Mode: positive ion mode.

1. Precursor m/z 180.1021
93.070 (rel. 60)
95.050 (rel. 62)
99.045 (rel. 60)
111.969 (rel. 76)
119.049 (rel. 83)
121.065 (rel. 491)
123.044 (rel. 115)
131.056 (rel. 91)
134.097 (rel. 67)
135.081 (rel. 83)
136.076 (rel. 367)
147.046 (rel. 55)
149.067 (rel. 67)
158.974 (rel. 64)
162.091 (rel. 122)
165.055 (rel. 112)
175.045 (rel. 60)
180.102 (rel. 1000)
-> C10H14NO2+; most likely C10H13NO2 as [M+H]+. No structure assigned. (p = 0.79). Retention time: 0.5 min.
Annotated peaks: 180.102 C10H14NO2+ (precursor) | 162.091 C10H12NO+ (loss of H2O) | 136.076 C8H10NO+ (loss of C2H4O) | 135.081 C9H11O+ (loss of CH3NO) | 134.097 C9H12N+ (loss of CH2O2) | 123.044 C7H7O2+ (loss of C3H7N) | 121.065 C8H9O+ (loss of C2H5NO) | 119.049 C8H7O+ (loss of C2H7NO) | 99.045 C5H7O2+ (loss of C5H7N) | 95.050 C6H7O+ (loss of C4H7NO) | 93.070 C7H9+ (loss of C3H5NO2)

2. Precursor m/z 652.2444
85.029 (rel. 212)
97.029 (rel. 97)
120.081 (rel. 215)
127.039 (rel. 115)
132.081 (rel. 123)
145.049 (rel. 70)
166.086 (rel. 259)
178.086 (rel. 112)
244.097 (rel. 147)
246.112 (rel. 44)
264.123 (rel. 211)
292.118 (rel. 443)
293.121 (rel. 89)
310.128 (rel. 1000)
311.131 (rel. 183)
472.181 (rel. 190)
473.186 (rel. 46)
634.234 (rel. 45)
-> The ion is C27H42NO17+. (p = 1.00). Retention time: 0.6 min.
Annotated peaks: 634.234 C27H40NO16+ (loss of H2O) | 472.181 C21H30NO11+ | 310.128 C15H20NO6+ | 292.118 C15H18NO5+ | 264.123 C14H18NO4+ | 246.112 C14H16NO3+ | 244.097 C14H14NO3+ | 178.086 C10H12NO2+ | 166.086 C9H12NO2+ | 145.049 C6H9O4+ | 132.081 C9H10N+ | 127.039 C6H7O3+ | 120.081 C8H10N+ | 97.029 C5H5O2+ | 85.029 C4H5O2+

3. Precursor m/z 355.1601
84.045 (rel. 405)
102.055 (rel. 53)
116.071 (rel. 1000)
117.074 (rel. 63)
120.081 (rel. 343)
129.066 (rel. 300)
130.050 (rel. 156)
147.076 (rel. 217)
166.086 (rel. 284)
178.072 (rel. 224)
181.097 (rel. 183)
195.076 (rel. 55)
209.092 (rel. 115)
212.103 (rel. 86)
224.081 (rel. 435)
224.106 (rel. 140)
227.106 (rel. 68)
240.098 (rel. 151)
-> C15H23N4O6+; most likely C15H22N4O6 as [M+H]+. No structure assigned. (p = 0.97). Retention time: 0.6 min.
Annotated peaks: 240.098 C10H14N3O4+ | 224.106 C13H12N4+• | 224.081 C13H10N3O+ | 212.103 C9H14N3O3+ | 209.092 C10H13N2O3+ | 195.076 C9H11N2O3+ | 181.097 C9H13N2O2+ | 166.086 C9H12NO2+ | 147.076 C5H11N2O3+ | 130.050 C5H8NO3+ | 129.066 C5H9N2O2+ | 120.081 C8H10N+ | 116.071 C5H10NO2+ | 102.055 C4H8NO2+ | 84.045 C4H6NO+
Possible structures for C15H22N4O6 [M+H]+ (probability): NC(=O)CCC(NC(=O)C1CCC(=O)N1)C(=O)N1CCCC1C(=O)O (in silico), p=0.21 | not listed, p=0.79

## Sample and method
Source given for the study: environmental samples
Instrument: Q-Exactive
Preparation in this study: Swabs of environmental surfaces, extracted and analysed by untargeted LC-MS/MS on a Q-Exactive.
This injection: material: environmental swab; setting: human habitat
Project: MS Human Habitat Group 2
